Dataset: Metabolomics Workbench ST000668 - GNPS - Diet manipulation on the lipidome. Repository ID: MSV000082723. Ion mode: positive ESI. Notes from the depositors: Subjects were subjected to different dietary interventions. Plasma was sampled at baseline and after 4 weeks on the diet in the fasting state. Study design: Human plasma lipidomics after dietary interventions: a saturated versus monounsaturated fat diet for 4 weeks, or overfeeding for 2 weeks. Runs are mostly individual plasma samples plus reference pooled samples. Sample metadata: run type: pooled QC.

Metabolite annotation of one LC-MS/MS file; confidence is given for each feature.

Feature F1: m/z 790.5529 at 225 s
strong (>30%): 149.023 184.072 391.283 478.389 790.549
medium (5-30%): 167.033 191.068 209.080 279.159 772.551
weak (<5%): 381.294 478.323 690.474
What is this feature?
No annotation.

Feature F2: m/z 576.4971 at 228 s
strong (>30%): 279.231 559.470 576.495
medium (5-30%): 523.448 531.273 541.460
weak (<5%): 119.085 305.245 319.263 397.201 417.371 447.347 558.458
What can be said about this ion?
Likely formula C36H62O4 ([M+NH4]+, ion C36H66NO4+). Confidence 0.96.
Peak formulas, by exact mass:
  576.495 = C36H66NO4+ (precursor)
  559.470 = C36H63O4+ (loss of NH3)
  541.460 = C36H61O3+ (loss of H2O + NH3)
  523.448 = C36H59O2+ (loss of 2 H2O + NH3)
  279.231 = C18H31O2+
  119.085 = C9H11+

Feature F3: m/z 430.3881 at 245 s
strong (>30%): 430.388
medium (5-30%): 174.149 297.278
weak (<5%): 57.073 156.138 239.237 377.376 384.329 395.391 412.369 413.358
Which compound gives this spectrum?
Likely formula C25H51NO4 ([M+H]+, ion C25H52NO4+). Confidence 0.96.
Peak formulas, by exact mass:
  430.388 = C25H52NO4+ (precursor)
  297.278 = C19H37O2+
  174.149 = C9H20NO2+
  156.138 = C9H18NO+
Ranked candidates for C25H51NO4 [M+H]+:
  CCCCCCCCCCCCCCCC(=O)OC(C)CN(CC(C)O)CC(C)O (in silico): 0.17
  something else: 0.83

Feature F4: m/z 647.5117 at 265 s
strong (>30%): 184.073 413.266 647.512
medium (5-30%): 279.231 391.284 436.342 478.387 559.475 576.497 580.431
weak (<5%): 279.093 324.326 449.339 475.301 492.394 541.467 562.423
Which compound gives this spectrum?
[M+H]+ of SM 30:1;O2, C35H71N2O6P (rule-based lipid annotation).
Peak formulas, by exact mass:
  647.512 = C35H72N2O6P+ (precursor)
  279.231 = C18H31O2+
  184.073 = C5H15NO4P+

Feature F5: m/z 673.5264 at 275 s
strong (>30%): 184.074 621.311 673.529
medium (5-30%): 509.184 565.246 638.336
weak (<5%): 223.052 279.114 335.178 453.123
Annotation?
[M+H]+ of SM 32:2;O2, C37H73N2O6P (rule-based lipid annotation).
Peak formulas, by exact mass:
  673.529 = C37H74N2O6P+ (precursor)
  184.074 = C5H15NO4P+

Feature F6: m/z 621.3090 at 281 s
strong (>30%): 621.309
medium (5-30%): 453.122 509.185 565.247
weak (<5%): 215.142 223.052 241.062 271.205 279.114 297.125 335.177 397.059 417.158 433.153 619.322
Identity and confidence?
Likely formula C33H50O7P2 ([M+H]+, ion C33H51O7P2+). Confidence 0.93.
Peak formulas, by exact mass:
  621.309 = C33H51O7P2+ (precursor)
  565.247 = C29H43O7P2+ (loss of C4H8)
  509.185 = C25H35O7P2+
  453.122 = C21H27O7P2+
  433.153 = C19H31O7P2+
  417.158 = C19H31O6P2+
  397.059 = C17H19O7P2+
  271.205 = C19H27O+
  223.052 = C11H12O3P+
  215.142 = C15H19O+
Ranked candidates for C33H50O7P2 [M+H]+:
  CC(C)(C)c1ccc(OP2OCC3(CO2)COP(=O)(Oc2ccc(C(C)(C)C)cc2C(C)(C)C)OC3)c(C(C)(C)C)c1: 0.30
  CC(C)(C)c1ccc(OP2(=O)OCC3(CO2)COP(=O)(c2ccc(C(C)(C)C)cc2C(C)(C)C)OC3)c(C(C)(C)C)c1 (in silico): 0.04
  something else: 0.66

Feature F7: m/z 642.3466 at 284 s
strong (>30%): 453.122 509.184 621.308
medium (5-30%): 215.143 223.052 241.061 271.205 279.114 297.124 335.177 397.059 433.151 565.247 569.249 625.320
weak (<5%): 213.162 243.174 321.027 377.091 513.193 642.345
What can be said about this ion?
No annotation.

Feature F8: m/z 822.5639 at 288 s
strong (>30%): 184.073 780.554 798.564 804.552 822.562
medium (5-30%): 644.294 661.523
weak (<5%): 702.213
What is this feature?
[M+H]+ of PC 38:6;O, C46H80NO9P. Confidence 0.91.
Peak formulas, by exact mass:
  822.562 = C46H81NO9P+ (precursor)
  804.552 = C46H79NO8P+ (loss of H2O)
  780.554 = C44H79NO8P+ (loss of C2H2O)
  184.073 = C5H15NO4P+

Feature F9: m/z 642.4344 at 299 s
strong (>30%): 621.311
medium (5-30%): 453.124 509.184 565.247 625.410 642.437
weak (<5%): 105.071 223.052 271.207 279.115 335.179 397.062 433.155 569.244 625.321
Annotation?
Not annotated.

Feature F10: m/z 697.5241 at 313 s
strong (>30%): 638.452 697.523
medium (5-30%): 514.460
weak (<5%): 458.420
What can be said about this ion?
[M+Na]+ of SM 32:1;O2, C37H75N2O6P. Confidence 0.95.
Peak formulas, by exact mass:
  697.523 = C37H75N2NaO6P+ (precursor)
  638.452 = C34H66NNaO6P+ (loss of C3H9N)

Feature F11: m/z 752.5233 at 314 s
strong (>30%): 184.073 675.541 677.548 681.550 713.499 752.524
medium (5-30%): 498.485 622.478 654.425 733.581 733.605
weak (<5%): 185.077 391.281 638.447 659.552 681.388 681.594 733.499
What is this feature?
[M+H]+ of PC 34:5, C42H74NO8P (rule-based lipid annotation).
Peak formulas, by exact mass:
  752.524 = C42H75NO8P+ (precursor)
  654.425 = C39H61NO5P+ (loss of C3H14O3)
  498.485 = C31H64NO3+
  391.281 = C24H39O4+
  184.073 = C5H15NO4P+

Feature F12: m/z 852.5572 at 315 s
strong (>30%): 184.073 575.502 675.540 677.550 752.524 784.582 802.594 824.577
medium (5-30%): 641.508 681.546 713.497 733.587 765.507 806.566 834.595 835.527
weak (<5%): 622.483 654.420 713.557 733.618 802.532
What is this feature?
Formula only (level 4): ion C43H83NO13P+; adduct uncertain.
Peak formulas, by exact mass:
  835.527 = C43H80O13P+ (loss of NH3)
  733.587 = C41H81O10+
  713.497 = C36H74O11P+
  675.540 = C38H75O9+
  575.502 = C37H67O4+
  184.073 = C5H15NO4P+

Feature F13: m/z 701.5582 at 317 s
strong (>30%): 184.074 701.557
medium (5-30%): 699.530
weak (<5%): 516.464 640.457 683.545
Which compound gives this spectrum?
Fragments are those of a sphingomyelin. Mass fits SM 34:2;O2, C39H77N2O6P, as [M+H]+. Sum composition; the individual chains are not resolved.
Peak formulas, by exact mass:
  701.557 = C39H78N2O6P+ (precursor)
  184.074 = C5H15NO4P+

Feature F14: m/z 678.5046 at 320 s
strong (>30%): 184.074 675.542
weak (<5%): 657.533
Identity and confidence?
Fragments are those of a phosphatidylcholine. Mass fits PC 28:0, C36H72NO8P, as [M+H]+. Sum composition; the individual chains are not resolved.
Peak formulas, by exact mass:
  184.074 = C5H15NO4P+

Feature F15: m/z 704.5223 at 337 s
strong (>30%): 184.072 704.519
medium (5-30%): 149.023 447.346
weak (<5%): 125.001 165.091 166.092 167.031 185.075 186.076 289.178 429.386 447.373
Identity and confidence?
[M+H]+ of PC 30:1, C38H74NO8P (rule-based lipid annotation).
Peak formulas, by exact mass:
  704.519 = C38H75NO8P+ (precursor)
  289.178 = C18H25O3+
  184.072 = C5H15NO4P+
  165.091 = C10H13O2+
  149.023 = C8H5O3+
  125.001 = C2H6O4P+

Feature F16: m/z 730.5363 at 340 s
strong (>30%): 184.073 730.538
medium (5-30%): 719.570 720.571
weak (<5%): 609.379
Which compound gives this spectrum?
[M+H]+ of PC 32:2, C40H76NO8P (rule-based lipid annotation).
Peak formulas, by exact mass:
  730.538 = C40H77NO8P+ (precursor)
  184.073 = C5H15NO4P+

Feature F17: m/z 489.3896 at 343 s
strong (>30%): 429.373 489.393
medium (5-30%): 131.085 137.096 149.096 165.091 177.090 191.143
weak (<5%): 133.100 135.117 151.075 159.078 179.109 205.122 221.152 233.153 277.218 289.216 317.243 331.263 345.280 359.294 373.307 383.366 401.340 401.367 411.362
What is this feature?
The ion is C31H53O4+. Confidence 0.98.
Peak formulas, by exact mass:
  489.393 = C31H53O4+ (precursor)
  429.373 = C29H49O2+ (loss of C2H4O2)
  383.366 = C28H47+
  359.294 = C24H39O2+
  233.153 = C15H21O2+
  191.143 = C13H19O+
  177.090 = C11H13O2+
  165.091 = C10H13O2+
  149.096 = C10H13O+
  137.096 = C9H13O+
  133.100 = C10H13+
  131.085 = C10H11+

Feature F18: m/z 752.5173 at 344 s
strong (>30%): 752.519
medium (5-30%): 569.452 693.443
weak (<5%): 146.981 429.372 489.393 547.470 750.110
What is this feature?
Likely formula C40H76NO8P ([M+Na]+, ion C40H76NNaO8P+). Confidence 0.97.
Peak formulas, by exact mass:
  752.519 = C40H76NNaO8P+ (precursor)
  693.443 = C37H67NaO8P+ (loss of C3H9N)
  146.981 = C2H5NaO4P+

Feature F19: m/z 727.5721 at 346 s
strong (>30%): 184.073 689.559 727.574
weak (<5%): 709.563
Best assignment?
Lipid: SM 36:3;O2 (C41H79N2O6P, [M+H]+).
Peak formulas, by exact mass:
  727.574 = C41H80N2O6P+ (precursor)
  689.559 = C38H78N2O6P+ (loss of C3H2)
  184.073 = C5H15NO4P+

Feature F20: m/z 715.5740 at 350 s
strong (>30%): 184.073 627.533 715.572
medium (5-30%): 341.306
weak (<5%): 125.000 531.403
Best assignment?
[M+H]+ of SM 35:2;O2, C40H79N2O6P (rule-based lipid annotation). Sum composition; the individual chains are not resolved.
Peak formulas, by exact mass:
  715.572 = C40H80N2O6P+ (precursor)
  184.073 = C5H15NO4P+

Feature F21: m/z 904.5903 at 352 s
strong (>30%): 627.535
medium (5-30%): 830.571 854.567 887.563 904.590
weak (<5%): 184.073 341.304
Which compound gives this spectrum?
The ion is C47H87NO13P+. Confidence 0.99.
Peak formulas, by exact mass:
  904.590 = C47H87NO13P+ (precursor)
  887.563 = C47H84O13P+ (loss of NH3)
  627.535 = C41H71O4+
  341.304 = C21H41O3+

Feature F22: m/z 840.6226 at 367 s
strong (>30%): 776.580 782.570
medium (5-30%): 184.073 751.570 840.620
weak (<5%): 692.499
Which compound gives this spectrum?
Unknown.
